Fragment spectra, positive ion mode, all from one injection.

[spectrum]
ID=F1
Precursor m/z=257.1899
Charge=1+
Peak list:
257.190 : 100 "C18H25O+ precursor"
131.085 : 67 "C10H11+ (C8H14O lost)"
145.101 : 45 "C11H13+ (C7H12O lost)"
239.179 : 41 "C18H23+ (H2O lost)"
117.070 : 40 "C9H9+ (C9H16O lost)"
157.101 : 33 "C12H13+ (C6H12O lost)"
140.068 : 32
171.117 : 30 "C13H15+ (C5H10O lost)"
183.117 : 29 "C14H15+ (C4H10O lost)"
159.117 : 21 "C12H15+ (C6H10O lost)"
-> Ion formula C18H25O+; adduct and structure open. Confidence 1.00. Elutes at 257 s.

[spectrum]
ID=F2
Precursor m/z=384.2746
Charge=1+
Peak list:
331.226 : 100 "C21H31O3+ (2 H2O + NH3 lost)"
313.215 : 52 "C21H29O2+ (H9NO3 lost)"
349.239 : 39
289.216 : 27 "C19H29O2+ (C2H9NO3 lost)"
295.205 : 19 "C21H27O+ (H11NO4 lost)"
271.205 : 15 "C19H27O+ (C2H11NO4 lost)"
85.065 : 14 "C5H9O+"
332.231 : 14
269.190 : 13 "C19H25O+ (C2H13NO4 lost)"
287.199 : 12
-> Ion C21H38NO5+, likely [M+NH4]+ of C21H34O5; structure open. Confidence 0.98. Elutes at 262 s.
Ranked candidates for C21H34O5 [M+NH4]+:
  Cortolone, CC12CCC(O)CC1CCC1C2C(=O)CC2(C)C1CCC2(O)C(O)CO (0.14)
  CC(=O)C1C(O)CC2C3CC(O)C4(O)CC(O)CCC4(C)C3CCC21C (0.08)
  none of these (0.78)

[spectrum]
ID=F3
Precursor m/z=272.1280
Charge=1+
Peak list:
272.128 : 100 "C16H18NO3+ precursor"
254.118 : 10 "C16H16NO2+ (H2O lost)"
212.107 : 4 "C14H14NO+ (C2H4O2 lost)"
148.076 : 2 "C9H10NO+ (C7H8O2 lost)"
120.081 : 2 "C8H10N+ (C8H8O3 lost)"
255.210 : 2
213.114 : 2 "C14H15NO+•"
179.094 : 1 "C10H13NO2+•"
107.049 : 1 "C7H7O+ (C9H11NO2 lost)"
199.098 : 1
-> Ion C16H18NO3+, likely [M+H]+ of C16H17NO3; structure open. Confidence 0.88. Elutes at 268 s.

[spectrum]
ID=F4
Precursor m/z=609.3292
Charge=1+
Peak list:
166.086 : 100 "C9H12NO2+"
168.102 : 57 "C9H14NO2+"
293.185 : 34 "C16H25N2O3+"
291.170 : 20 "C16H23N2O3+"
148.075 : 19 "C9H10NO+"
150.091 : 8 "C9H12NO+"
108.081 : 8 "C7H10N+"
273.159 : 7 "C16H21N2O2+"
244.792 : 5
200.007 : 4
-> Ion formula C33H45N4O7+; adduct and structure open. Confidence 0.96. Elutes at 269 s.

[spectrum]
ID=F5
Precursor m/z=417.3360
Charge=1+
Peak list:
107.085 : 100 "C8H11+"
399.325 : 98 "C27H43O2+ (H2O lost)"
381.316 : 92 "C27H41O+ (2 H2O lost)"
417.335 : 81 "C27H45O3+ precursor"
109.101 : 70 "C8H13+"
159.117 : 65 "C12H15+"
81.070 : 57 "C6H9+"
121.101 : 53 "C9H13+"
161.133 : 52 "C12H17+"
147.117 : 43 "C11H15+"
-> Ion formula C27H45O3+; adduct and structure open. Likely class: Steroids and steroid derivatives. Confidence 1.00. Elutes at 272 s.

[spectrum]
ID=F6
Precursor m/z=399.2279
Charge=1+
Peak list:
168.102 : 100 "C9H14NO2+"
274.143 : 49 "C16H20NO3+ (C7H11NO lost)"
293.186 : 31 "C16H25N2O3+ (C7H6O lost)"
107.049 : 25 "C7H7O+"
150.091 : 19 "C9H12NO+"
275.175 : 19 "C16H23N2O2+ (C7H8O2 lost)"
108.081 : 17 "C7H10N+"
214.122 : 11 "C14H16NO+ (C9H15NO3 lost)"
399.228 : 10 "C23H31N2O4+ precursor"
357.241 : 6
-> Ion C23H31N2O4+, likely [M+H]+ of C23H30N2O4; structure open. Confidence 0.84. Elutes at 276 s.

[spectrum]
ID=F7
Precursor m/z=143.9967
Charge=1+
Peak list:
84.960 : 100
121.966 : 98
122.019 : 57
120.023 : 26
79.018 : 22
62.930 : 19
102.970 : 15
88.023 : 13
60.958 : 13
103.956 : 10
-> Unassigned. Elutes at 278 s.

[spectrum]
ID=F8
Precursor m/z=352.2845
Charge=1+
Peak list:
299.236 : 100 "C21H31O+ (2 H2O + NH3 lost)"
317.248 : 73 "C21H33O2+ (H2O + NH3 lost)"
281.226 : 38 "C21H29+ (H9NO3 lost)"
159.118 : 20 "C12H15+ (C9H23NO3 lost)"
151.112 : 19
352.285 : 19 "C21H38NO3+ precursor"
147.118 : 18 "C11H15+"
133.102 : 16 "C10H13+"
300.241 : 15
161.133 : 13 "C12H17+ (C9H21NO3 lost)"
-> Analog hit: ChenoDeoxyCholic acid | CC(CCC(=O)O)C1CCC2C3C(O)CC4CC(O)CCC4(C)C3CCC12C | [M+NH4]+ | delta -58.0419 | -C3H6O. Ion C21H38NO3+, neutral C21H34O3. The scaffold is a hypothesis. Elutes at 290 s.

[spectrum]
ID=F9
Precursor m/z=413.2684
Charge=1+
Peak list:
255.210 : 100 "C19H27+ (C7H10O4 lost)"
395.257 : 27 "C26H35O3+ (H2O lost)"
118.086 : 27
161.132 : 14 "C12H17+"
159.117 : 13 "C12H15+"
149.132 : 12 "C11H17+"
81.070 : 10 "C6H9+"
107.086 : 10 "C8H11+"
147.117 : 10 "C11H15+"
93.070 : 8 "C7H9+"
-> Ion formula C26H37O4+; adduct and structure open. Confidence 0.97. Elutes at 291 s.

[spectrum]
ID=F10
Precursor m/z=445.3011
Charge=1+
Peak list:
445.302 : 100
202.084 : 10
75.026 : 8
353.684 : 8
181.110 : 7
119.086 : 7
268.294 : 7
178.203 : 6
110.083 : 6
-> Unassigned. Elutes at 292 s.

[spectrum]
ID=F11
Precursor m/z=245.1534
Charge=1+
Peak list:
201.127 : 100 "C14H17O+ (C2H4O lost)"
245.153 : 78 "C16H21O2+ precursor"
149.096 : 52 "C10H13O+ (C6H8O lost)"
227.143 : 32 "C16H19O+ (H2O lost)"
203.143 : 26 "C14H19O+ (C2H2O lost)"
202.131 : 10
189.126 : 9 "C13H17O+ (C3H4O lost)"
212.121 : 4
199.148 : 4
185.133 : 4
-> Ion formula C16H21O2+; adduct and structure open. Confidence 1.00. Elutes at 298 s.

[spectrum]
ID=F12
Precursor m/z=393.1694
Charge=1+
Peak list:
107.049 : 100 "C7H7O+"
193.086 : 21 "C11H13O3+"
287.128 : 13 "C17H19O4+ (C7H6O lost)"
374.278 : 6
299.127 : 3
165.055 : 3
135.080 : 3
-> Ion C24H25O5+, likely [M+H]+ of C24H24O5; structure open. Confidence 0.82. Elutes at 312 s.

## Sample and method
Sample origin: Rattus
Mass spectrometer: Q Exactive
Preparation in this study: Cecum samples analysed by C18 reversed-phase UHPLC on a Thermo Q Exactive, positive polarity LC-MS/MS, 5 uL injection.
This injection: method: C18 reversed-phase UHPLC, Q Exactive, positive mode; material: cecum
Title: SEED - Rat Cecum
Accession: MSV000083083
